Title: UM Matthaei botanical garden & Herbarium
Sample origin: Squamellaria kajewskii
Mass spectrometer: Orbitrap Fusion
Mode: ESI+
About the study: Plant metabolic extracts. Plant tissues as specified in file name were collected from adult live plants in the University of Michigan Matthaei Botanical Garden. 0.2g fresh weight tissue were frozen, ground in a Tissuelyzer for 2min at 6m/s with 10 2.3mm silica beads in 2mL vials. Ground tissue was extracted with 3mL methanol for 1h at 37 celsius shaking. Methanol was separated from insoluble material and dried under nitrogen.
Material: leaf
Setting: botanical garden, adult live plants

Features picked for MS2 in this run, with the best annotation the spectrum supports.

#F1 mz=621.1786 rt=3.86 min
- 185.042 0.02 (C6H10NaO5+)
- 311.072 0.02
- 336.081 0.01
- 337.089 0.20 (C14H18NaO8+)
- 441.117 0.01
- 459.126 0.59 (C21H24NaO10+)
- 473.127 0.02
- 499.142 0.12 (C20H28NaO13+)
- 621.179 1.00 (precursor)
Likely formula C27H34O15 ([M+Na]+, ion C27H34NaO15+).

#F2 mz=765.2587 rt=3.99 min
- 109.048 0.02
- 119.093 0.02
- 180.994 0.02
- 185.043 0.03 (C6H10NaO5+)
- 421.379 0.03
- 441.152 0.04 (C22H26NaO8+)
- 449.143 0.04 (C20H26NaO10+)
- 463.143 0.23 (C17H28NaO13+)
- 602.193 0.02
- 603.205 0.38 (C28H36NaO13+)
- 745.926 0.03
- 765.260 1.00 (precursor)
Eleutheroside E, COc1cc(C2OCC3C(c4cc(OC)c(OC5OC(CO)C(O)C(O)C5O)c(OC)c4)OCC23)cc(OC)c1OC1OC(CO)C(O)C(O)C1O or a close isomer (C34H46O18, [M+Na]+).
Candidates for C34H46O18 [M+Na]+, with the chance of each: Eleutheroside E, COc1cc(C2OCC3C(c4cc(OC)c(OC5OC(CO)C(O)C(O)C5O)c(OC)c4)OCC23)cc(OC)c1OC1OC(CO)C(O)C(O)C1O, p=49%; COc1cc(C2OCC3C(c4cc(OC)c(OC5OC(CO)C(O)C(O)C5O)c(OC)c4)OCC23)cc(CO)c1OC1OC(CO)C(O)C(O)C1O, p=9%; something else, p=42%

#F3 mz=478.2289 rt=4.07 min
- 57.034 0.11
- 61.029 0.08
- 69.034 0.10 (C4H5O+)
- 73.029 0.38 (C3H5O2+)
- 85.029 0.37 (C4H5O2+)
- 97.029 0.45 (C5H5O2+)
- 107.049 1.00 (C7H7O+)
- 115.039 0.56 (C5H7O3+)
- 127.039 0.27 (C6H7O3+)
- 133.050 0.18 (C5H9O4+)
- 145.050 0.28 (C6H9O4+)
- 149.060 0.11 (C9H9O2+)
- 149.096 0.86 (C10H13O+)
- 150.076 0.09 (C5H12NO4+)
- 163.060 0.08 (C6H11O5+)
- 173.060 0.11 (C11H9O2+)
- 173.096 0.10 (C12H13O+)
- 191.107 0.06 (C12H15O2+)
- 197.096 0.07 (C14H13O+)
- 215.107 0.21 (C14H15O2+)
- 223.060 0.07 (C11H11O5+)
- 233.081 0.06 (C13H13O4+)
- 233.117 0.14 (C14H17O3+)
- 241.070 0.11 (C11H13O6+)
- 245.117 0.07 (C15H17O3+)
- 257.117 0.09 (C16H17O3+)
- 259.080 0.07 (C11H15O7+)
- 275.128 0.14
Neutral formula C21H32O11 ([M+NH4]+); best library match 4-(4-Hydroxyphenyl)-2-butanyl 6-O-[(4xi)-alpha-L-threo-pentofuranosyl]-beta-D-glucopyranoside, SMILES CC(CCc1ccc(O)cc1)OC1OC(COC2OC(CO)C(O)C2O)C(O)C(O)C1O. The isomer CC(CCc1ccc(O)cc1)OC1OC(COC2OCC(O)(CO)C2O)C(O)C(O)C1O fits about as well.
